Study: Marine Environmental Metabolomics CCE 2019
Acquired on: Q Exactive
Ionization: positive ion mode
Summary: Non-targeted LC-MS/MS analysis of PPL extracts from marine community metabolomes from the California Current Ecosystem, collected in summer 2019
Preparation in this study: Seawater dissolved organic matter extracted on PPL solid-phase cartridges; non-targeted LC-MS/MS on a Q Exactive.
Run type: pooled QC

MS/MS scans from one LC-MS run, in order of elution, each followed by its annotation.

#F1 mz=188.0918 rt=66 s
84.0450 999 C4H6NO+ loss of C4H8O3
128.0707 881 C6H10NO2+ loss of C2H4O2
126.0552 588 C6H8NO2+ loss of C2H6O2
111.0444 425 C6H7O2+ loss of C2H7NO2
83.0498 292 C5H7O+ loss of C3H7NO3
170.0812 265 C8H12NO3+ loss of H2O
146.0811 256 C6H12NO3+ loss of C2H2O
188.0920 217 C8H14NO4+ (precursor)
114.0553 156 C5H8NO2+ loss of C3H6O2
110.0604 154 C6H8NO+ loss of C2H6O3
86.0606 127 C4H8NO+ loss of C4H6O3
85.0290 118 C4H5O2+ loss of C4H9NO2
156.0652 86 C7H10NO3+ loss of CH4O
100.0761 84 C5H10NO+ loss of C3H4O3
82.0658 80 C5H8N+ loss of C3H6O4
152.0708 77 C8H10NO2+ loss of 2 H2O
98.0604 71 C5H8NO+ loss of C3H6O3
129.0548 62 C6H9O3+ loss of C2H5NO
Assignment: The ion is C8H14NO4+. Likely class: Organooxygen compounds. Possibly formed in the source.

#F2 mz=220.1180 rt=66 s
128.0708 999 C6H10NO2+ loss of C3H8O3
170.0813 854 C8H12NO3+ loss of CH6O2
126.0552 620 C6H8NO2+ loss of C3H10O3
111.0444 479 C6H7O2+ loss of C3H11NO3
84.0450 431 C4H6NO+ loss of C5H12O4
110.0604 423 C6H8NO+ loss of C3H10O4
188.0918 388 C8H14NO4+ loss of CH4O
83.0497 326 C5H7O+ loss of C4H11NO4
152.0706 212 C8H10NO2+ loss of CH8O3
146.0812 203 C6H12NO3+ loss of C3H6O2
86.0606 157 C4H8NO+ loss of C5H10O4
82.0657 101 C5H8N+ loss of C4H10O5
114.0552 98 C5H8NO2+ loss of C4H10O3
202.1070 96 C9H16NO4+ loss of H2O
98.0607 85 C5H8NO+ loss of C4H10O4
112.0761 84 C6H10NO+ loss of C3H8O4
188.1277 81
85.0291 73 C4H5O2+ loss of C5H13NO3
Assignment: Likely formula C9H17NO5 ([M+H]+, ion C9H18NO5+). Likely class: Organooxygen compounds.

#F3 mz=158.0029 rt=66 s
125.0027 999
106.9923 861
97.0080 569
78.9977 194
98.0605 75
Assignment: Unassigned.

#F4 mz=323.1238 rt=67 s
323.1246 999 C15H19N2O6+ (precursor)
305.1134 264 C15H17N2O5+ loss of H2O
277.1183 125 C14H17N2O4+ loss of CH2O2
261.1241 83 C14H17N2O3+ loss of CH2O3
305.1472 83
287.1016 67
306.0990 58 C15H16NO6+ loss of NH3
305.0760 53
291.0975 47 C14H15N2O5+ loss of CH4O
85.0292 44 C4H5O2+
279.1349 41 C14H19N2O4+ loss of CO2
185.0967 40 C13H13O+ loss of C2H6N2O5
259.1076 40 C14H15N2O3+ loss of CH2O2 + H2O
145.1016 39
157.1017 38
111.0445 37 C6H7O2+
263.1018 36
99.0447 36 C5H7O2+
Assignment: The ion is C15H19N2O6+.

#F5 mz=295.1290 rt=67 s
295.1305 999 C14H19N2O5+ (precursor)
277.1183 263 C14H17N2O4+ loss of H2O
277.0824 136
126.0551 87 C6H8NO2+ loss of C8H11NO3
278.0992 81
218.1011 74
138.0552 65 C7H8NO2+ loss of C7H11NO3
249.1247 65 C13H17N2O3+ loss of CH2O2
249.0869 57 C12H13N2O4+ loss of C2H6O
119.0860 57 C9H11+ loss of C5H8N2O5
231.1133 53 C13H15N2O2+ loss of CH2O2 + H2O
251.1035 49 C12H15N2O4+ loss of C2H4O
251.1400 48 C13H19N2O3+ loss of CO2
232.0973 47 C13H14NO3+ loss of CH5NO2
259.1081 47 C14H15N2O3+ loss of 2 H2O
136.0762 46 C8H10NO+ loss of C6H9NO4
175.0757 45 C11H11O2+ loss of C3H8N2O3
111.0446 43 C6H7O2+ loss of C8H12N2O3
Assignment: The ion is C14H19N2O5+.

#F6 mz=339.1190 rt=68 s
339.1193 999 C15H19N2O7+ (precursor)
321.1085 739 C15H17N2O6+ loss of H2O
275.1006 175 C11H17NO7+•
303.0969 172
322.0897 168
277.1183 160 C14H17N2O4+ loss of CH2O3
321.1445 150
293.1116 144
187.1124 143 C13H15O+ loss of C2H4N2O6
145.1019 128
232.0975 127 C13H14NO3+ loss of C2H5NO4
204.1387 118 C13H18NO+ loss of C2HNO6
204.1025 117 C12H14NO2+ loss of C3H5NO5
105.0704 103 C8H9+
322.1363 94
259.1086 92 C14H15N2O3+ loss of CH4O4
276.0858 91
161.0970 89 C11H13O+ loss of C4H6N2O6
Assignment: Best ion formula, uncertain: C15H19N2O7+.

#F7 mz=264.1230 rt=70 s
264.1236 999 C14H18NO4+ (precursor)
144.0656 116 C6H10NO3+ loss of C8H8O
246.1120 72
155.0340 71 C7H7O4+ loss of C7H11N
111.0445 62 C6H7O2+ loss of C8H11NO2
126.0551 60 C6H8NO2+ loss of C8H10O2
128.0708 50 C6H10NO2+ loss of C8H8O2
85.0289 48 C4H5O2+ loss of C10H13NO2
232.1183 45
83.0496 41 C5H7O+ loss of C9H11NO3
84.0451 40 C4H6NO+ loss of C10H12O3
218.1174 40 C13H16NO2+ loss of CH2O2
246.1510 32
214.1082 29 C10H16NO4+ loss of C4H2
110.0605 29 C6H8NO+ loss of C8H10O3
204.1017 28 C12H14NO2+ loss of C2H4O2
218.0816 26 C12H12NO3+ loss of C2H6O
104.0709 26 C4H10NO2+ loss of C10H8O2
Assignment: The ion is C14H18NO4+.

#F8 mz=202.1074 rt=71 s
83.0497 999 C5H7O+ loss of C4H9NO3
84.0449 841 C4H6NO+ loss of C5H10O3
99.0445 795 C5H7O2+ loss of C4H9NO2
111.0445 780 C6H7O2+ loss of C3H9NO2
125.0599 654 C7H9O2+ loss of C2H7NO2
202.1071 633 C9H16NO4+ (precursor)
142.0864 599 C7H12NO2+ loss of C2H4O2
128.0709 575 C6H10NO2+ loss of C3H6O2
75.0447 481 C3H7O2+ loss of C6H9NO2
110.0604 431 C6H8NO+ loss of C3H8O3
98.0604 401 C5H8NO+ loss of C4H8O3
126.0553 349 C6H8NO2+ loss of C3H8O2
86.0607 324 C4H8NO+ loss of C5H8O3
143.0706 275 C7H11O3+ loss of C2H5NO
142.0500 271 C6H8NO3+ loss of C3H8O
184.0965 264 C9H14NO3+ loss of H2O
97.0654 251 C6H9O+ loss of C3H7NO3
170.0809 239 C8H12NO3+ loss of CH4O
Assignment: The ion is C9H16NO4+.

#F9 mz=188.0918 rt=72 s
128.0707 999 C6H10NO2+ loss of C2H4O2
84.0450 756 C4H6NO+ loss of C4H8O3
126.0551 409 C6H8NO2+ loss of C2H6O2
111.0444 394 C6H7O2+ loss of C2H7NO2
146.0812 306 C6H12NO3+ loss of C2H2O
170.0811 252 C8H12NO3+ loss of H2O
188.0918 208 C8H14NO4+ (precursor)
83.0497 163 C5H7O+ loss of C3H7NO3
114.0552 157 C5H8NO2+ loss of C3H6O2
110.0603 150 C6H8NO+ loss of C2H6O3
156.0657 130 C7H10NO3+ loss of CH4O
86.0606 121 C4H8NO+ loss of C4H6O3
85.0290 102 C4H5O2+ loss of C4H9NO2
82.0657 74 C5H8N+ loss of C3H6O4
100.0761 67 C5H10NO+ loss of C3H4O3
98.0603 65 C5H8NO+ loss of C3H6O3
129.0552 57 C6H9O3+ loss of C2H5NO
152.0704 54 C8H10NO2+ loss of 2 H2O
Assignment: The ion is C8H14NO4+. Likely class: Organooxygen compounds. Possibly formed in the source.

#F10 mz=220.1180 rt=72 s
128.0708 999 C6H10NO2+ loss of C3H8O3
170.0812 913 C8H12NO3+ loss of CH6O2
111.0444 489 C6H7O2+ loss of C3H11NO3
188.0919 311 C8H14NO4+ loss of CH4O
126.0552 266 C6H8NO2+ loss of C3H10O3
110.0603 248 C6H8NO+ loss of C3H10O4
84.0450 200 C4H6NO+ loss of C5H12O4
83.0498 184 C5H7O+ loss of C4H11NO4
146.0813 141 C6H12NO3+ loss of C3H6O2
112.0760 103 C6H10NO+ loss of C3H8O4
82.0658 92 C5H8N+ loss of C4H10O5
152.0711 91 C8H10NO2+ loss of CH8O3
100.0764 90 C5H10NO+ loss of C4H8O4
126.0916 79 C7H12NO+ loss of C2H6O4
202.1233 75
188.1280 75
99.0444 63 C5H7O2+ loss of C4H11NO3
86.0605 55 C4H8NO+ loss of C5H10O4
Assignment: Likely formula C9H17NO5 ([M+H]+, ion C9H18NO5+).

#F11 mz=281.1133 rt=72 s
281.1140 999 C13H17N2O5+ (precursor)
263.1027 457 C13H15N2O4+ loss of H2O
263.1385 284
245.1312 117
235.1115 116
245.0942 106
264.0871 103 C13H14NO5+ loss of NH3
147.0805 70 C10H11O+ loss of C3H6N2O4
219.1129 69 C12H15N2O2+ loss of CH2O3
111.0445 69 C6H7O2+ loss of C7H10N2O3
218.0815 64 C12H12NO3+ loss of CH5NO2
236.0921 58 C12H14NO4+ loss of CH3NO
119.0856 56 C9H11+ loss of C4H6N2O5
203.1064 56
221.0932 55 C11H13N2O3+ loss of C2H4O2
120.0808 53 C8H10N+ loss of C5H7NO5
217.1220 53
221.1154 53
Assignment: The ion is C13H17N2O5+.

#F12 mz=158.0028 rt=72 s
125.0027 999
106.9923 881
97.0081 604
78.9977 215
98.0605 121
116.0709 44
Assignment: Unknown.

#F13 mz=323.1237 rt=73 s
323.1247 999 C15H19N2O6+ (precursor)
305.1133 272 C15H17N2O5+ loss of H2O
277.1181 128 C14H17N2O4+ loss of CH2O2
305.1471 116
306.0986 68 C15H16NO6+ loss of NH3
287.1020 63
305.0757 57
259.1066 54 C11H17NO6+•
279.1351 53 C14H19N2O4+ loss of CO2
261.1239 51 C14H17N2O3+ loss of CH2O3
263.1006 48
288.0880 47 C15H14NO5+ loss of H2O + NH3
111.0446 42 C6H7O2+
159.0808 41 C11H11O+ loss of C4H8N2O5
99.0447 41 C5H7O2+
173.0968 39
218.0817 38 C12H12NO3+ loss of C3H7NO3
260.0916 38 C14H14NO4+ loss of CH5NO2
Assignment: The ion is C15H19N2O6+.

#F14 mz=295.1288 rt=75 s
295.1302 999 C14H19N2O5+ (precursor)
277.1182 228 C14H17N2O4+ loss of H2O
277.0824 126
249.1260 91
278.1039 61 C14H16NO5+ loss of NH3
259.1070 58
189.0913 55 C12H13O2+ loss of C2H6N2O3
232.0967 52 C13H14NO3+ loss of CH5NO2
161.0966 50 C11H13O+ loss of C3H6N2O4
231.1382 46
119.0862 43 C9H11+ loss of C5H8N2O5
235.1100 42
277.1500 41
147.0800 38 C10H11O+ loss of C4H8N2O4
120.0812 38 C8H10N+ loss of C6H9NO5
251.1386 37
175.1112 37
249.0870 37 C12H13N2O4+ loss of C2H6O
Assignment: The ion is C14H19N2O5+.

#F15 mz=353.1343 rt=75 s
353.1351 999 C16H21N2O7+ (precursor)
335.1240 454 C16H19N2O6+ loss of H2O
335.0852 190
336.1088 169 C16H18NO7+ loss of NH3
307.1287 148
289.1148 144
317.1127 138
307.0895 93
201.0909 76 C13H13O2+ loss of C3H8N2O5
173.0959 70
145.1014 69
309.1067 68
150.0552 68 C8H8NO2+
293.1169 68
335.1571 67
199.0750 65 C13H11O2+ loss of C3H10N2O5
290.1017 65
245.1290 63 C14H17N2O2+ loss of C2H4O5
Assignment: The ion is C16H21N2O7+.

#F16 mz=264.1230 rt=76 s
264.1241 999 C14H18NO4+ (precursor)
144.0656 164 C6H10NO3+ loss of C8H8O
246.1112 89
126.0550 80 C6H8NO2+ loss of C8H10O2
111.0445 74 C6H7O2+ loss of C8H11NO2
128.0707 60 C6H10NO2+ loss of C8H8O2
84.0448 56 C4H6NO+ loss of C10H12O3
232.1184 54
83.0497 43 C5H7O+ loss of C9H11NO3
218.1158 43
85.0291 40 C4H5O2+ loss of C10H13NO2
214.1075 38 C10H16NO4+ loss of C4H2
104.0710 38 C4H10NO2+ loss of C10H8O2
110.0603 35 C6H8NO+ loss of C8H10O3
246.1502 29
140.0710 29 C7H10NO2+ loss of C7H8O2
202.1234 28 C13H16NO+ loss of CH2O3
155.0340 28 C7H7O4+ loss of C7H11N
Assignment: The ion is C14H18NO4+.

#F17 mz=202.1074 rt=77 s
84.0450 999 C4H6NO+ loss of C5H10O3
99.0445 955 C5H7O2+ loss of C4H9NO2
142.0863 776 C7H12NO2+ loss of C2H4O2
125.0599 773 C7H9O2+ loss of C2H7NO2
202.1071 706 C9H16NO4+ (precursor)
111.0444 531 C6H7O2+ loss of C3H9NO2
98.0605 522 C5H8NO+ loss of C4H8O3
75.0447 504 C3H7O2+ loss of C6H9NO2
128.0706 457 C6H10NO2+ loss of C3H6O2
140.0708 417 C7H10NO2+ loss of C2H6O2
83.0497 397 C5H7O+ loss of C4H9NO3
124.0759 361 C7H10NO+ loss of C2H6O3
126.0552 356 C6H8NO2+ loss of C3H8O2
110.0601 348 C6H8NO+ loss of C3H8O3
97.0654 340 C6H9O+ loss of C3H7NO3
100.0763 315 C5H10NO+ loss of C4H6O3
86.0607 281 C4H8NO+ loss of C5H8O3
170.0813 274 C8H12NO3+ loss of CH4O
Assignment: The ion is C9H16NO4+.

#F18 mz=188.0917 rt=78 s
128.0707 999 C6H10NO2+ loss of C2H4O2
84.0450 613 C4H6NO+ loss of C4H8O3
111.0444 419 C6H7O2+ loss of C2H7NO2
126.0551 372 C6H8NO2+ loss of C2H6O2
170.0811 292 C8H12NO3+ loss of H2O
146.0811 271 C6H12NO3+ loss of C2H2O
83.0498 191 C5H7O+ loss of C3H7NO3
188.0920 173 C8H14NO4+ (precursor)
110.0603 160 C6H8NO+ loss of C2H6O3
114.0552 157 C5H8NO2+ loss of C3H6O2
86.0606 125 C4H8NO+ loss of C4H6O3
156.0656 120 C7H10NO3+ loss of CH4O
82.0657 95 C5H8N+ loss of C3H6O4
85.0291 76 C4H5O2+ loss of C4H9NO2
96.0448 73 C5H6NO+ loss of C3H8O3
98.0602 64 C5H8NO+ loss of C3H6O3
129.0546 58 C6H9O3+ loss of C2H5NO
152.0704 57 C8H10NO2+ loss of 2 H2O
Assignment: The ion is C8H14NO4+. Possibly formed in the source.

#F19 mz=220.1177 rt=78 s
170.0812 999 C8H12NO3+ loss of CH6O2
128.0707 948 C6H10NO2+ loss of C3H8O3
111.0444 438 C6H7O2+ loss of C3H11NO3
126.0552 267 C6H8NO2+ loss of C3H10O3
188.0918 213 C8H14NO4+ loss of CH4O
110.0604 208 C6H8NO+ loss of C3H10O4
84.0450 187 C4H6NO+ loss of C5H12O4
83.0498 135 C5H7O+ loss of C4H11NO4
152.0709 120 C8H10NO2+ loss of CH8O3
82.0658 94 C5H8N+ loss of C4H10O5
100.0761 80 C5H10NO+ loss of C4H8O4
146.0811 70 C6H12NO3+ loss of C3H6O2
86.0607 64 C4H8NO+ loss of C5H10O4
99.0445 61 C5H7O2+ loss of C4H11NO3
202.1227 57
132.1015 52 C6H14NO2+ loss of C3H4O3
88.0760 44 C4H10NO+ loss of C5H8O4
188.1281 41
Assignment: Likely formula C9H17NO5 ([M+H]+, ion C9H18NO5+).

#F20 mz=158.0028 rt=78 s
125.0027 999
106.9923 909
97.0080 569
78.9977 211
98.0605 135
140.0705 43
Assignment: No confident match or formula.

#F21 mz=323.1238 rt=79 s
323.1245 999 C15H19N2O6+ (precursor)
305.1136 340 C15H17N2O5+ loss of H2O
277.1182 150 C14H17N2O4+ loss of CH2O2
305.1486 130
287.1024 85
261.1240 83 C14H17N2O3+ loss of CH2O3
259.1069 75
306.0996 66
279.1357 62 C14H19N2O4+ loss of CO2
278.1036 45 C14H16NO5+ loss of CH3NO
260.0928 45 C14H14NO4+ loss of CH5NO2
245.1179 45
263.1021 45
287.1330 44
216.1037 43
161.0964 43 C11H13O+ loss of C4H6N2O5
136.0760 42 C8H10NO+ loss of C7H9NO5
151.0754 42 C9H11O2+ loss of C6H8N2O4
Assignment: The ion is C15H19N2O6+.

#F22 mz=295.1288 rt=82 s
295.1303 999 C14H19N2O5+ (precursor)
277.1182 289 C14H17N2O4+ loss of H2O
249.1265 112
277.0829 85
161.0961 80 C11H13O+ loss of C3H6N2O4
259.1066 65
120.0812 64 C8H10N+ loss of C6H9NO5
175.1125 59 C12H15O+ loss of C2H4N2O4
189.0913 57 C12H13O2+ loss of C2H6N2O3
126.0556 55 C6H8NO2+ loss of C8H11NO3
278.1047 54
231.1132 54 C13H15N2O2+ loss of CH2O2 + H2O
145.1017 53
221.1173 52 C13H17O3+ loss of CH2N2O2
249.0866 52
105.0702 52 C8H9+ loss of C6H10N2O5
251.1401 51 C13H19N2O3+ loss of CO2
119.0859 50 C9H11+ loss of C5H8N2O5
Assignment: The ion is C14H19N2O5+.

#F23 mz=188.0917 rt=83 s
128.0708 999 C6H10NO2+ loss of C2H4O2
84.0450 604 C4H6NO+ loss of C4H8O3
111.0444 451 C6H7O2+ loss of C2H7NO2
126.0552 387 C6H8NO2+ loss of C2H6O2
170.0812 299 C8H12NO3+ loss of H2O
146.0813 263 C6H12NO3+ loss of C2H2O
83.0498 180 C5H7O+ loss of C3H7NO3
114.0553 156 C5H8NO2+ loss of C3H6O2
188.0918 135 C8H14NO4+ (precursor)
110.0604 128 C6H8NO+ loss of C2H6O3
156.0656 122 C7H10NO3+ loss of CH4O
86.0606 100 C4H8NO+ loss of C4H6O3
82.0658 88 C5H8N+ loss of C3H6O4
98.0605 74 C5H8NO+ loss of C3H6O3
96.0449 68 C5H6NO+ loss of C3H8O3
152.0705 62 C8H10NO2+ loss of 2 H2O
129.0546 44 C6H9O3+ loss of C2H5NO
100.0761 41 C5H10NO+ loss of C3H4O3
Assignment: The ion is C8H14NO4+. Possibly formed in the source.

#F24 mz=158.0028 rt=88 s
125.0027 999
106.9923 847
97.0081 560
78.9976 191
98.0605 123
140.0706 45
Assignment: Unknown.

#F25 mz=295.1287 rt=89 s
295.1299 999 C14H19N2O5+ (precursor)
277.1183 329 C14H17N2O4+ loss of H2O
249.1264 89
120.0813 87 C8H10N+ loss of C6H9NO5
126.0551 74 C6H8NO2+ loss of C8H11NO3
277.0831 72
232.0977 66 C13H14NO3+ loss of CH5NO2
161.0960 65 C11H13O+ loss of C3H6N2O4
249.0875 64 C12H13N2O4+ loss of C2H6O
203.1071 63 C13H15O2+ loss of CH4N2O3
259.1073 58
278.1047 57
189.0920 54 C12H13O2+ loss of C2H6N2O3
175.1124 52 C12H15O+ loss of C2H4N2O4
251.1396 48 C13H19N2O3+ loss of CO2
105.0705 45 C8H9+ loss of C6H10N2O5
133.1015 43
131.0859 43 C10H11+ loss of C4H8N2O5
Assignment: The ion is C14H19N2O5+.

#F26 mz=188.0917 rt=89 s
128.0707 999 C6H10NO2+ loss of C2H4O2
84.0450 633 C4H6NO+ loss of C4H8O3
126.0551 497 C6H8NO2+ loss of C2H6O2
146.0812 368 C6H12NO3+ loss of C2H2O
111.0444 341 C6H7O2+ loss of C2H7NO2
114.0552 238 C5H8NO2+ loss of C3H6O2
170.0812 220 C8H12NO3+ loss of H2O
156.0655 166 C7H10NO3+ loss of CH4O
83.0497 157 C5H7O+ loss of C3H7NO3
86.0606 143 C4H8NO+ loss of C4H6O3
188.0917 125 C8H14NO4+ (precursor)
110.0604 119 C6H8NO+ loss of C2H6O3
96.0448 76 C5H6NO+ loss of C3H8O3
82.0657 69 C5H8N+ loss of C3H6O4
98.0605 56 C5H8NO+ loss of C3H6O3
152.0706 55 C8H10NO2+ loss of 2 H2O
Assignment: The ion is C8H14NO4+.

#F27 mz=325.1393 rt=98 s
325.1403 999 C15H21N2O6+ (precursor)
307.1288 399 C15H19N2O5+ loss of H2O
307.0912 244
308.1144 186 C15H18NO6+ loss of NH3
279.1339 137 C14H19N2O4+ loss of CH2O2
289.1169 124
262.1063 117
279.0953 104
261.1221 87
140.0707 71 C7H10NO2+ loss of C8H11NO4
168.0660 67 C8H10NO3+ loss of C7H11NO3
237.0859 63
159.0804 63 C11H11O+ loss of C4H10N2O5
201.0915 61 C13H13O2+ loss of C2H8N2O4
119.0858 60 C9H11+
219.1014 60 C13H15O3+ loss of C2H6N2O3
147.0803 59 C10H11O+ loss of C5H10N2O5
290.1035 58 C15H16NO5+ loss of H2O + NH3
Assignment: The ion is C15H21N2O6+.

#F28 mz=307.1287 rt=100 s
307.1298 999 C15H19N2O5+ (precursor)
289.1182 183 C15H17N2O4+ loss of H2O
289.0822 56
261.1226 55
245.1295 46 C14H17N2O2+ loss of CH2O3
263.1395 39 C14H19N2O3+ loss of CO2
271.1065 35
215.1075 32 C14H15O2+ loss of CH4N2O3
289.1495 31
145.1014 30
187.1123 30 C13H15O+ loss of C2H4N2O4
261.0871 29 C13H13N2O4+ loss of C2H6O
173.0964 25
133.1012 25
159.0811 25 C11H11O+ loss of C4H8N2O4
105.0703 23 C8H9+
157.1013 23
243.1384 23
Assignment: The ion is C15H19N2O5+.

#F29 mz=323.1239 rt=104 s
323.1240 999 C15H19N2O6+ (precursor)
305.1131 404 C15H17N2O5+ loss of H2O
277.1169 125
305.1473 104
261.1231 100
287.1028 99 C15H15N2O4+ loss of 2 H2O
306.0991 81 C15H16NO6+ loss of NH3
259.1061 75 C11H17NO6+•
305.0767 72
278.1035 59 C14H16NO5+ loss of CH3NO
189.0910 55 C12H13O2+ loss of C3H6N2O4
216.1016 52 C13H14NO2+ loss of C2H5NO4
279.1341 49 C14H19N2O4+ loss of CO2
157.1011 48
145.1011 47
262.1076 45 C14H16NO4+ loss of CH3NO2
203.1073 45 C13H15O2+ loss of C2H4N2O4
190.0861 44 C11H12NO2+ loss of C4H7NO4
Assignment: The ion is C15H19N2O6+.
